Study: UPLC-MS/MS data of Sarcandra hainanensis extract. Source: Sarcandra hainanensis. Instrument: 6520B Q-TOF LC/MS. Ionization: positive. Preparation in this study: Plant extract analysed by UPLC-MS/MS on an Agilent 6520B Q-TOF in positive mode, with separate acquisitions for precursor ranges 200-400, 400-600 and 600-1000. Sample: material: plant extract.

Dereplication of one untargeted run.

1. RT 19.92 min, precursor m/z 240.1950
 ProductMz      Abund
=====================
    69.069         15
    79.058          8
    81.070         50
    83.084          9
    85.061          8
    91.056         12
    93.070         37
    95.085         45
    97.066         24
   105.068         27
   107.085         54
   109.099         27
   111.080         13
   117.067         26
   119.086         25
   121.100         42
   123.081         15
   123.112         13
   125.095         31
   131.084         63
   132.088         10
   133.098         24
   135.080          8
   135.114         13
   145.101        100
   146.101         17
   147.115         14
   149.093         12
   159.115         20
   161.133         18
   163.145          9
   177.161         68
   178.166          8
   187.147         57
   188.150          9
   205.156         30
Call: Composition C14H26NO2+; not identified further.
Assigned peaks: m/z 187.147 C14H19+ (loss of 2 H2O + NH3) | m/z 177.161 C13H21+ (loss of CH5NO2) | m/z 161.133 C12H17+ (loss of C2H9NO2) | m/z 159.115 C12H15+ (loss of C2H11NO2) | m/z 147.115 C11H15+ (loss of C3H11NO2) | m/z 125.095 C8H13O+ (loss of C6H13NO) | m/z 123.081 C8H11O+ (loss of C6H15NO) | m/z 119.086 C9H11+ (loss of C5H15NO2) | m/z 111.080 C7H11O+ (loss of C7H15NO) | m/z 109.099 C8H13+ (loss of C6H13NO2) | m/z 107.085 C8H11+ (loss of C6H15NO2) | m/z 105.068 C8H9+ (loss of C6H17NO2) | m/z 95.085 C7H11+ (loss of C7H15NO2) | m/z 93.070 C7H9+ (loss of C7H17NO2) | m/z 83.084 C6H11+ (loss of C8H15NO2) | m/z 81.070 C6H9+ (loss of C8H17NO2) | m/z 69.069 C5H9+ (loss of C9H17NO2)

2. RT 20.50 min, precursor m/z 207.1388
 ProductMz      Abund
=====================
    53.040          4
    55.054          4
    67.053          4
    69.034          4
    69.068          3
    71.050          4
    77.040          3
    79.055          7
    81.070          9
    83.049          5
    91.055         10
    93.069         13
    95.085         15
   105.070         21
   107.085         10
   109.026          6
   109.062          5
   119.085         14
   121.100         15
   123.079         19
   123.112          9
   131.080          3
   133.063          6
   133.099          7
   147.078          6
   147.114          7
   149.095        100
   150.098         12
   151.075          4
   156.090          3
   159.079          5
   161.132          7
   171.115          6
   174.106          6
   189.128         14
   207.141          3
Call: Composition C13H19O2+; not identified further.
Possible structures for C13H18O2 [M+H]+ (probability): 0.08 4-Oxo-b-ionone, CC(=O)C=CC1=C(C)C(=O)CCC1(C)C | 0.05 3,5,5-trimethyl-4-[(E)-3-oxobut-1-enyl]cyclohex-2-en-1-one, CC(=O)C=CC1C(C)=CC(=O)CC1(C)C | 0.87 not listed
Assigned peaks: m/z 189.128 C13H17O+ (loss of H2O) | m/z 171.115 C13H15+ (loss of 2 H2O) | m/z 161.132 C12H17+ (loss of CH2O2) | m/z 159.079 C11H11O+ (loss of C2H8O) | m/z 151.075 C9H11O2+ (loss of C4H8) | m/z 149.095 C10H13O+ (loss of C3H6O) | m/z 133.063 C9H9O+ (loss of C4H10O) | m/z 123.079 C8H11O+ (loss of C5H8O) | m/z 119.085 C9H11+ (loss of C4H8O2) | m/z 107.085 C8H11+ (loss of C5H8O2) | m/z 105.070 C8H9+ (loss of C5H10O2) | m/z 95.085 C7H11+ (loss of C6H8O2) | m/z 93.069 C7H9+ (loss of C6H10O2) | m/z 91.055 C7H7+ (loss of C6H12O2) | m/z 83.049 C5H7O+ (loss of C8H12O) | m/z 81.070 C6H9+ (loss of C7H10O2) | m/z 79.055 C6H7+ (loss of C7H12O2) | m/z 69.034 C4H5O+ (loss of C9H14O)

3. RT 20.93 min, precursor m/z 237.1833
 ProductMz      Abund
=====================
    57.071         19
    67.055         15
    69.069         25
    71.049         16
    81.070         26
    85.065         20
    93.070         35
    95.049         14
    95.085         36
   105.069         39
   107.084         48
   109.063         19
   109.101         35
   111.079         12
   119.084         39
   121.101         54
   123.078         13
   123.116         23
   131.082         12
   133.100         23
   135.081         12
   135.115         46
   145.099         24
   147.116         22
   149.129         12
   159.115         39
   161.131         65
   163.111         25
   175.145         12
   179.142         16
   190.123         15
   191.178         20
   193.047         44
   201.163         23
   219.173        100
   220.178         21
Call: Likely formula C15H24O2 ([M+H]+, ion C15H25O2+).
Assigned peaks: m/z 219.173 C15H23O+ (loss of H2O) | m/z 201.163 C15H21+ (loss of 2 H2O) | m/z 191.178 C14H23+ (loss of CH2O2) | m/z 179.142 C12H19O+ (loss of C3H6O) | m/z 163.111 C11H15O+ (loss of C4H10O) | m/z 161.131 C12H17+ (loss of C3H8O2) | m/z 159.115 C12H15+ (loss of C3H10O2) | m/z 147.116 C11H15+ (loss of C4H10O2) | m/z 135.115 C10H15+ (loss of C5H10O2) | m/z 135.081 C9H11O+ (loss of C6H14O) | m/z 123.116 C9H15+ (loss of C6H10O2) | m/z 119.084 C9H11+ (loss of C6H14O2) | m/z 111.079 C7H11O+ (loss of C8H14O) | m/z 109.101 C8H13+ (loss of C7H12O2) | m/z 109.063 C7H9O+ (loss of C8H16O) | m/z 107.084 C8H11+ (loss of C7H14O2) | m/z 105.069 C8H9+ (loss of C7H16O2) | m/z 95.085 C7H11+ (loss of C8H14O2) | m/z 95.049 C6H7O+ (loss of C9H18O) | m/z 93.070 C7H9+ (loss of C8H16O2) | m/z 85.065 C5H9O+ (loss of C10H16O) | m/z 81.070 C6H9+ (loss of C9H16O2) | m/z 71.049 C4H7O+ (loss of C11H18O) | m/z 69.069 C5H9+ (loss of C10H16O2) | m/z 67.055 C5H7+ (loss of C10H18O2) | m/z 57.071 C4H9+ (loss of C11H16O2)

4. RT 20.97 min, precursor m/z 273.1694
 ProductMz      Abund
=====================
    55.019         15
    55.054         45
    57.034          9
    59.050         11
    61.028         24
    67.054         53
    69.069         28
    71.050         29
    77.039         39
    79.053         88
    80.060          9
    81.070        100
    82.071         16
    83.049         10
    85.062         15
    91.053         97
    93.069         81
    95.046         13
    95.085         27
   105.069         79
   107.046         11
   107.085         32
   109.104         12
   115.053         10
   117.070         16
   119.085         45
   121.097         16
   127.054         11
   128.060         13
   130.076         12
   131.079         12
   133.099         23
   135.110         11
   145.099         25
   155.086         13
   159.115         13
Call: Best formula C14H24O5 as [M+H]+; not identified further.
Assigned peaks: m/z 159.115 C12H15+ (loss of C2H10O5) | m/z 155.086 C12H11+ (loss of C2H14O5) | m/z 127.054 C10H7+ (loss of C4H18O5) | m/z 119.085 C9H11+ (loss of C5H14O5) | m/z 117.070 C9H9+ (loss of C5H16O5) | m/z 115.053 C9H7+ (loss of C5H18O5) | m/z 107.085 C8H11+ (loss of C6H14O5) | m/z 105.069 C8H9+ (loss of C6H16O5) | m/z 95.085 C7H11+ (loss of C7H14O5) | m/z 93.069 C7H9+ (loss of C7H16O5) | m/z 91.053 C7H7+ (loss of C7H18O5) | m/z 83.049 C5H7O+ (loss of C9H18O4) | m/z 81.070 C6H9+ (loss of C8H16O5) | m/z 79.053 C6H7+ (loss of C8H18O5) | m/z 77.039 C6H5+ (loss of C8H20O5) | m/z 71.050 C4H7O+ | m/z 69.069 C5H9+ | m/z 67.054 C5H7+ | m/z 61.028 C2H5O2+ | m/z 59.050 C3H7O+ | m/z 57.034 C3H5O+ | m/z 55.054 C4H7+ | m/z 55.019 C3H3O+

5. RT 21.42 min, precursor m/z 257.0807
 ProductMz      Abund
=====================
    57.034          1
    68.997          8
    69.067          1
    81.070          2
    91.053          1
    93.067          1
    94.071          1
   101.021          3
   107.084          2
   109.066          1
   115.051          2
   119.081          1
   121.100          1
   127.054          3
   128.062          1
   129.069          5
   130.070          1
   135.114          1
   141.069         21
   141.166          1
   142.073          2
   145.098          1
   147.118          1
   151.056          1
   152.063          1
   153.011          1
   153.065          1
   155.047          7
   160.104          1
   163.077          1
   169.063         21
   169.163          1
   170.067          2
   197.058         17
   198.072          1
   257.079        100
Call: Composition C15H13O4+; not identified further.
Assigned peaks: m/z 257.079 precursor | m/z 197.058 C13H9O2+ (loss of C2H4O2) | m/z 169.063 C12H9O+ (loss of C3H4O3) | m/z 155.047 C11H7O+ (loss of C4H6O3) | m/z 141.069 C11H9+ (loss of C4H4O4) | m/z 127.054 C10H7+ (loss of C5H6O4) | m/z 68.997 C3HO2+ (loss of C12H12O2)

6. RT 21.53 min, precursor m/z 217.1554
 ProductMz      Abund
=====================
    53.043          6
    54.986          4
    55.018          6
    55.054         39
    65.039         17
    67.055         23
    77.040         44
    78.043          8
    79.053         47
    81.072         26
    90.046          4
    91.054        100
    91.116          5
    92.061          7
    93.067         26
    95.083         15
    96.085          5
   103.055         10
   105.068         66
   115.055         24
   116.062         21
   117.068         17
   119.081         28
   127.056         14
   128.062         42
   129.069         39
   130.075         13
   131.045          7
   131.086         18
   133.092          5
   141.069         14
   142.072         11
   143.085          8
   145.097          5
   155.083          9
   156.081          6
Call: Composition C15H21O+; not identified further.
Assigned peaks: m/z 143.085 C11H11+ (loss of C4H10O) | m/z 117.068 C9H9+ (loss of C6H12O) | m/z 115.055 C9H7+ (loss of C6H14O) | m/z 105.068 C8H9+ (loss of C7H12O) | m/z 91.054 C7H7+ (loss of C8H14O) | m/z 79.053 C6H7+ (loss of C9H14O) | m/z 77.040 C6H5+ (loss of C9H16O) | m/z 67.055 C5H7+ (loss of C10H14O) | m/z 65.039 C5H5+ (loss of C10H16O) | m/z 55.054 C4H7+ (loss of C11H14O) | m/z 55.018 C3H3O+ (loss of C12H18)

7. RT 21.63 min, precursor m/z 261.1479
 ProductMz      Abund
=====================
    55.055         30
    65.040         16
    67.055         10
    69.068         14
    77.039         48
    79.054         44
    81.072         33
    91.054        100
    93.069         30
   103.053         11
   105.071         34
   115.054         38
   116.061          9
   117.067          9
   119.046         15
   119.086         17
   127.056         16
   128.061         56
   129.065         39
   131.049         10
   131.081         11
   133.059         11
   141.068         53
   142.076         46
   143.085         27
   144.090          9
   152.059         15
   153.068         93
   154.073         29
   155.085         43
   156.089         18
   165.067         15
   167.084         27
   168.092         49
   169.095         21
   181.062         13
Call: Composition C16H21O3+; not identified further.
Assigned peaks: m/z 167.084 C13H11+ (loss of C3H10O3) | m/z 155.085 C12H11+ (loss of C4H10O3) | m/z 143.085 C11H11+ (loss of C5H10O3) | m/z 141.068 C11H9+ (loss of C5H12O3) | m/z 131.049 C9H7O+ (loss of C7H14O2) | m/z 119.086 C9H11+ (loss of C7H10O3) | m/z 115.054 C9H7+ (loss of C7H14O3) | m/z 105.071 C8H9+ (loss of C8H12O3) | m/z 103.053 C8H7+ (loss of C8H14O3) | m/z 93.069 C7H9+ (loss of C9H12O3) | m/z 91.054 C7H7+ (loss of C9H14O3) | m/z 79.054 C6H7+ (loss of C10H14O3) | m/z 77.039 C6H5+ (loss of C10H16O3) | m/z 69.068 C5H9+ (loss of C11H12O3) | m/z 67.055 C5H7+ (loss of C11H14O3) | m/z 65.040 C5H5+ (loss of C11H16O3) | m/z 55.055 C4H7+

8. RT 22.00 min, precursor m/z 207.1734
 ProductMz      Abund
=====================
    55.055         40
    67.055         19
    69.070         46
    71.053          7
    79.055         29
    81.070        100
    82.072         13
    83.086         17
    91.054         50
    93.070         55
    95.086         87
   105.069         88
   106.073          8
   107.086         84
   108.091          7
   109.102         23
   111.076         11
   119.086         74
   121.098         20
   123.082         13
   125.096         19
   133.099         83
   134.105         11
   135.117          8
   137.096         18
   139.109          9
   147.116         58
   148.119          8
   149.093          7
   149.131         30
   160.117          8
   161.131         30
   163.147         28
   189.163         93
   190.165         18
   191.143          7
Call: Composition C14H23O+; not identified further.
Assigned peaks: m/z 191.143 C13H19O+ (loss of CH4) | m/z 189.163 C14H21+ (loss of H2O) | m/z 163.147 C12H19+ (loss of C2H4O) | m/z 161.131 C12H17+ (loss of C2H6O) | m/z 149.131 C11H17+ (loss of C3H6O) | m/z 147.116 C11H15+ (loss of C3H8O) | m/z 137.096 C9H13O+ (loss of C5H10) | m/z 135.117 C10H15+ (loss of C4H8O) | m/z 125.096 C8H13O+ (loss of C6H10) | m/z 119.086 C9H11+ (loss of C5H12O) | m/z 107.086 C8H11+ (loss of C6H12O) | m/z 105.069 C8H9+ (loss of C6H14O) | m/z 95.086 C7H11+ (loss of C7H12O) | m/z 93.070 C7H9+ (loss of C7H14O) | m/z 91.054 C7H7+ (loss of C7H16O) | m/z 83.086 C6H11+ (loss of C8H12O) | m/z 81.070 C6H9+ (loss of C8H14O) | m/z 79.055 C6H7+ (loss of C8H16O) | m/z 69.070 C5H9+ (loss of C9H14O) | m/z 67.055 C5H7+ (loss of C9H16O) | m/z 55.055 C4H7+ (loss of C10H16O)

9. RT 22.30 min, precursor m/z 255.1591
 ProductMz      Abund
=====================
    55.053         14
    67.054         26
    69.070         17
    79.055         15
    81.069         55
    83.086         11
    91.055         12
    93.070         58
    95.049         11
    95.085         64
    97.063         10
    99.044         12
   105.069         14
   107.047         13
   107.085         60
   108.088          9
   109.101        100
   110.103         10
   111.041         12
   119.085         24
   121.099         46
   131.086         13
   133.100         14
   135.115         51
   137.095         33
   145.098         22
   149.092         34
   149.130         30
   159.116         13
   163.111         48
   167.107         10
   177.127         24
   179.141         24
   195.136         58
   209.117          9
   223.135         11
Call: Composition C14H23O4+; not identified further.
Assigned peaks: m/z 209.117 C12H17O3+ (loss of C2H6O) | m/z 195.136 C12H19O2+ (loss of C2H4O2) | m/z 179.141 C12H19O+ (loss of C2H4O3) | m/z 177.127 C12H17O+ (loss of C2H6O3) | m/z 167.107 C10H15O2+ (loss of C4H8O2) | m/z 163.111 C11H15O+ (loss of C3H8O3) | m/z 159.116 C12H15+ (loss of C2H8O4) | m/z 137.095 C9H13O+ (loss of C5H10O3) | m/z 135.115 C10H15+ (loss of C4H8O4) | m/z 119.085 C9H11+ (loss of C5H12O4) | m/z 109.101 C8H13+ (loss of C6H10O4) | m/z 107.085 C8H11+ (loss of C6H12O4) | m/z 105.069 C8H9+ (loss of C6H14O4) | m/z 99.044 C5H7O2+ (loss of C9H16O2) | m/z 97.063 C6H9O+ (loss of C8H14O3) | m/z 95.085 C7H11+ (loss of C7H12O4) | m/z 95.049 C6H7O+ (loss of C8H16O3) | m/z 93.070 C7H9+ (loss of C7H14O4) | m/z 91.055 C7H7+ (loss of C7H16O4) | m/z 83.086 C6H11+ (loss of C8H12O4) | m/z 81.069 C6H9+ (loss of C8H14O4) | m/z 79.055 C6H7+ (loss of C8H16O4) | m/z 69.070 C5H9+ (loss of C9H14O4) | m/z 67.054 C5H7+ (loss of C9H16O4) | m/z 55.053 C4H7+

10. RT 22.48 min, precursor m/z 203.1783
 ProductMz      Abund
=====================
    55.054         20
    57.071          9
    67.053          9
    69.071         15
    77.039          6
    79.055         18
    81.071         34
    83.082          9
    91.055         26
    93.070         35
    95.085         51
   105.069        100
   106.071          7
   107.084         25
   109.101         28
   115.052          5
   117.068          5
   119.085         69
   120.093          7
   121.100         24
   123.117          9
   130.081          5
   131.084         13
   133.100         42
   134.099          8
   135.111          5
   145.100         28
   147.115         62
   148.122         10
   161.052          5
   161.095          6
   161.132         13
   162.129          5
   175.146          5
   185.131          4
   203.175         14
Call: Composition C15H23+; not identified further.
Assigned peaks: m/z 175.146 C13H19+ (loss of C2H4) | m/z 161.132 C12H17+ (loss of C3H6) | m/z 147.115 C11H15+ (loss of C4H8) | m/z 123.117 C9H15+ (loss of C6H8) | m/z 119.085 C9H11+ (loss of C6H12) | m/z 117.068 C9H9+ (loss of C6H14) | m/z 109.101 C8H13+ (loss of C7H10) | m/z 107.084 C8H11+ (loss of C7H12) | m/z 105.069 C8H9+ (loss of C7H14) | m/z 95.085 C7H11+ (loss of C8H12) | m/z 93.070 C7H9+ (loss of C8H14) | m/z 91.055 C7H7+ (loss of C8H16) | m/z 79.055 C6H7+ (loss of C9H16) | m/z 77.039 C6H5+ (loss of C9H18) | m/z 69.071 C5H9+ (loss of C10H14) | m/z 67.053 C5H7+ (loss of C10H16) | m/z 57.071 C4H9+ (loss of C11H14) | m/z 55.054 C4H7+ (loss of C11H16)

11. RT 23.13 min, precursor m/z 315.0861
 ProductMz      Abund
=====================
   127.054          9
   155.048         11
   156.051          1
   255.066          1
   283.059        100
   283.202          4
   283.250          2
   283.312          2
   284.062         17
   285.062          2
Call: Likely formula C17H14O6 ([M+H]+, ion C17H15O6+).
Assigned peaks: m/z 283.059 C16H11O5+ (loss of CH4O) | m/z 155.048 C11H7O+ (loss of C6H8O5) | m/z 127.054 C10H7+ (loss of C7H8O6)

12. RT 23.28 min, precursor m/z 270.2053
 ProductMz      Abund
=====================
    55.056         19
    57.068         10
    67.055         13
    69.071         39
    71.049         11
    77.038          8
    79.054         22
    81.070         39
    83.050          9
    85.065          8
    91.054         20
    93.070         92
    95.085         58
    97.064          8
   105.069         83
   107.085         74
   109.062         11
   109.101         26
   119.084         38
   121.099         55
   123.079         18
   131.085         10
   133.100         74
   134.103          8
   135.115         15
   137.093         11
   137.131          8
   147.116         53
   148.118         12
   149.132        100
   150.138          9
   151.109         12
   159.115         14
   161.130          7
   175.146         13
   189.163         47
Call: Likely formula C15H24O3 ([M+NH4]+, ion C15H28NO3+).
Assigned peaks: m/z 189.163 C14H21+ (loss of CH7NO3) | m/z 175.146 C13H19+ (loss of C2H9NO3) | m/z 159.115 C12H15+ (loss of C3H13NO3) | m/z 151.109 C10H15O+ (loss of C5H13NO2) | m/z 149.132 C11H17+ (loss of C4H11NO3) | m/z 147.116 C11H15+ (loss of C4H13NO3) | m/z 137.131 C10H17+ (loss of C5H11NO3) | m/z 135.115 C10H15+ (loss of C5H13NO3) | m/z 123.079 C8H11O+ (loss of C7H17NO2) | m/z 119.084 C9H11+ (loss of C6H17NO3) | m/z 109.101 C8H13+ (loss of C7H15NO3) | m/z 107.085 C8H11+ (loss of C7H17NO3) | m/z 105.069 C8H9+ (loss of C7H19NO3) | m/z 97.064 C6H9O+ (loss of C9H19NO2) | m/z 95.085 C7H11+ (loss of C8H17NO3) | m/z 93.070 C7H9+ (loss of C8H19NO3) | m/z 91.054 C7H7+ (loss of C8H21NO3) | m/z 85.065 C5H9O+ (loss of C10H19NO2) | m/z 83.050 C5H7O+ (loss of C10H21NO2) | m/z 81.070 C6H9+ (loss of C9H19NO3) | m/z 79.054 C6H7+ (loss of C9H21NO3) | m/z 77.038 C6H5+ (loss of C9H23NO3) | m/z 71.049 C4H7O+ (loss of C11H21NO2) | m/z 69.071 C5H9+ | m/z 67.055 C5H7+ | m/z 57.068 C4H9+

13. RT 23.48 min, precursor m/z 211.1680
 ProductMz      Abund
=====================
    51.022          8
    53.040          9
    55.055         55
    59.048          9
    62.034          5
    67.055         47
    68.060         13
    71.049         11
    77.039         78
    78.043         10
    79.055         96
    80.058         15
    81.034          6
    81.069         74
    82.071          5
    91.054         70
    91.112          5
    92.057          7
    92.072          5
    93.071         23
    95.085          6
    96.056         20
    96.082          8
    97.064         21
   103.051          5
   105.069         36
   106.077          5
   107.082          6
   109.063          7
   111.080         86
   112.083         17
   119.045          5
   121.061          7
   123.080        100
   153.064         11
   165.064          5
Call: Likely formula C13H22O2 ([M+H]+, ion C13H23O2+).
Assigned peaks: m/z 123.080 C8H11O+ (loss of C5H12O) | m/z 111.080 C7H11O+ (loss of C6H12O) | m/z 109.063 C7H9O+ (loss of C6H14O) | m/z 105.069 C8H9+ (loss of C5H14O2) | m/z 97.064 C6H9O+ (loss of C7H14O) | m/z 95.085 C7H11+ (loss of C6H12O2) | m/z 93.071 C7H9+ (loss of C6H14O2) | m/z 91.054 C7H7+ (loss of C6H16O2) | m/z 81.069 C6H9+ (loss of C7H14O2) | m/z 81.034 C5H5O+ (loss of C8H18O) | m/z 79.055 C6H7+ (loss of C7H16O2) | m/z 77.039 C6H5+ (loss of C7H18O2) | m/z 71.049 C4H7O+ (loss of C9H16O) | m/z 67.055 C5H7+ (loss of C8H16O2) | m/z 59.048 C3H7O+ (loss of C10H16O) | m/z 55.055 C4H7+ (loss of C9H16O2) | m/z 53.040 C4H5+ (loss of C9H18O2) | m/z 51.022 C4H3+ (loss of C9H20O2)

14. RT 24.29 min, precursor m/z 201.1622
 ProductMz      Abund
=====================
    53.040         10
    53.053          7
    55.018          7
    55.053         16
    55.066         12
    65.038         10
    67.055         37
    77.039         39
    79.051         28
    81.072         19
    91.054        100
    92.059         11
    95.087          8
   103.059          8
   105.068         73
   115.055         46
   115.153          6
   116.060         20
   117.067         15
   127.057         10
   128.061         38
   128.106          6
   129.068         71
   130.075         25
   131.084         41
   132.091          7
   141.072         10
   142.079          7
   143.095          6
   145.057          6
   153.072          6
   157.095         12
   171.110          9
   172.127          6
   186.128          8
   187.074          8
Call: Composition C15H21+; not identified further.
Assigned peaks: m/z 115.055 C9H7+ (loss of C6H14) | m/z 105.068 C8H9+ (loss of C7H12) | m/z 91.054 C7H7+ (loss of C8H14) | m/z 77.039 C6H5+ (loss of C9H16) | m/z 67.055 C5H7+ (loss of C10H14) | m/z 65.038 C5H5+ (loss of C10H16) | m/z 55.053 C4H7+ (loss of C11H14) | m/z 53.040 C4H5+ (loss of C11H16)

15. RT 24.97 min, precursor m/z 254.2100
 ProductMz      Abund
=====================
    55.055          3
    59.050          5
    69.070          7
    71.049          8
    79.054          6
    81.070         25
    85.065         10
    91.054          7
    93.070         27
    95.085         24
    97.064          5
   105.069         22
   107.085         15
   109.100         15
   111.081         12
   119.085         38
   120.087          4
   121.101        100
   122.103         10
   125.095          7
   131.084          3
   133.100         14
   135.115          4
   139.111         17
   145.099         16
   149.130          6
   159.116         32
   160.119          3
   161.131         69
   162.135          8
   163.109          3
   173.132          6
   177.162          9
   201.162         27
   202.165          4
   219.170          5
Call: Likely formula C15H24O2 ([M+NH4]+, ion C15H28NO2+).
Assigned peaks: m/z 201.162 C15H21+ (loss of 2 H2O + NH3) | m/z 177.162 C13H21+ (loss of C2H7NO2) | m/z 173.132 C13H17+ (loss of C2H11NO2) | m/z 161.131 C12H17+ (loss of C3H11NO2) | m/z 159.116 C12H15+ (loss of C3H13NO2) | m/z 139.111 C9H15O+ (loss of C6H13NO) | m/z 135.115 C10H15+ (loss of C5H13NO2) | m/z 125.095 C8H13O+ (loss of C7H15NO) | m/z 119.085 C9H11+ (loss of C6H17NO2) | m/z 111.081 C7H11O+ (loss of C8H17NO) | m/z 109.100 C8H13+ (loss of C7H15NO2) | m/z 107.085 C8H11+ (loss of C7H17NO2) | m/z 105.069 C8H9+ (loss of C7H19NO2) | m/z 97.064 C6H9O+ (loss of C9H19NO) | m/z 95.085 C7H11+ (loss of C8H17NO2) | m/z 93.070 C7H9+ (loss of C8H19NO2) | m/z 91.054 C7H7+ (loss of C8H21NO2) | m/z 85.065 C5H9O+ (loss of C10H19NO) | m/z 81.070 C6H9+ (loss of C9H19NO2) | m/z 79.054 C6H7+ (loss of C9H21NO2) | m/z 71.049 C4H7O+ (loss of C11H21NO) | m/z 69.070 C5H9+ (loss of C10H19NO2) | m/z 59.050 C3H7O+ (loss of C12H21NO)

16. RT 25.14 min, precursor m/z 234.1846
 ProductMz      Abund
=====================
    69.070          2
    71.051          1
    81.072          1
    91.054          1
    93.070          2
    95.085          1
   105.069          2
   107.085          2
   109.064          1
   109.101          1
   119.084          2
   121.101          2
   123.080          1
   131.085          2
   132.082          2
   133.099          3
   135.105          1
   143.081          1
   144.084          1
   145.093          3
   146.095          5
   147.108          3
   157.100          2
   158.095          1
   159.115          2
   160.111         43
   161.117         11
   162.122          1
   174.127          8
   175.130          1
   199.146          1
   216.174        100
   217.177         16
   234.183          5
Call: Likely formula C15H23NO ([M+H]+, ion C15H24NO+).
Possible structures for C15H23NO [M+H]+ (probability): 0.21 Cananodine, Cc1ccc2c(n1)CC(C(C)(C)O)CCC2C | 0.08 Rotundine B, Cc1nccc2c1CC(CCC(C)O)C2(C)C | 0.71 not listed
Assigned peaks: m/z 234.183 precursor | m/z 216.174 C15H22N+ (loss of H2O) | m/z 174.127 C12H16N+ (loss of C3H8O) | m/z 160.111 C11H14N+ (loss of C4H10O) | m/z 146.095 C10H12N+ (loss of C5H12O)

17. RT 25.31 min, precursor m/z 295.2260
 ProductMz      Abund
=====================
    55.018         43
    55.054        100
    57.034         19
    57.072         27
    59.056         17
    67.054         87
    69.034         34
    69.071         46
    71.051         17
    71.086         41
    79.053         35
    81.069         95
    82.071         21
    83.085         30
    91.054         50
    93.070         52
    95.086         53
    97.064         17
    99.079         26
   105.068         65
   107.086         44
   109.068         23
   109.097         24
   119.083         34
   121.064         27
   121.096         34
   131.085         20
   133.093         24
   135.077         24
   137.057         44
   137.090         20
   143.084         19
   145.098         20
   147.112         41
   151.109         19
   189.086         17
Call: Likely formula C18H30O3 ([M+H]+, ion C18H31O3+).
Assigned peaks: m/z 143.084 C11H11+ (loss of C7H20O3) | m/z 121.064 C8H9O+ (loss of C10H22O2) | m/z 107.086 C8H11+ (loss of C10H20O3) | m/z 105.068 C8H9+ (loss of C10H22O3) | m/z 99.079 C6H11O+ (loss of C12H20O2) | m/z 97.064 C6H9O+ (loss of C12H22O2) | m/z 95.086 C7H11+ | m/z 93.070 C7H9+ | m/z 91.054 C7H7+ | m/z 83.085 C6H11+ | m/z 81.069 C6H9+ | m/z 79.053 C6H7+ | m/z 71.086 C5H11+ | m/z 69.071 C5H9+ | m/z 69.034 C4H5O+ | m/z 67.054 C5H7+ | m/z 57.034 C3H5O+ | m/z 55.054 C4H7+ | m/z 55.018 C3H3O+

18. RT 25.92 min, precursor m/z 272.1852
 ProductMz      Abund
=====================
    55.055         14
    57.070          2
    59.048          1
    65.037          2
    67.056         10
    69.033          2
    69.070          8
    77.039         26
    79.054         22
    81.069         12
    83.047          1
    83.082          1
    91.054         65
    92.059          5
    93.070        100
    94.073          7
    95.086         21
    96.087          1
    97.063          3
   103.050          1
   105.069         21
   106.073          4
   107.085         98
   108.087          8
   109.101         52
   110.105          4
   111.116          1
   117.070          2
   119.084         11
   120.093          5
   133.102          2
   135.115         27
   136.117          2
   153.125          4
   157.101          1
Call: Likely formula C14H22O4 ([M+NH4]+, ion C14H26NO4+).
Assigned peaks: m/z 135.115 C10H15+ (loss of C4H11NO4) | m/z 119.084 C9H11+ (loss of C5H15NO4) | m/z 109.101 C8H13+ (loss of C6H13NO4) | m/z 107.085 C8H11+ (loss of C6H15NO4) | m/z 105.069 C8H9+ (loss of C6H17NO4) | m/z 95.086 C7H11+ (loss of C7H15NO4) | m/z 93.070 C7H9+ (loss of C7H17NO4) | m/z 91.054 C7H7+ (loss of C7H19NO4) | m/z 81.069 C6H9+ (loss of C8H17NO4) | m/z 79.054 C6H7+ (loss of C8H19NO4) | m/z 77.039 C6H5+ (loss of C8H21NO4) | m/z 69.070 C5H9+ | m/z 55.055 C4H7+
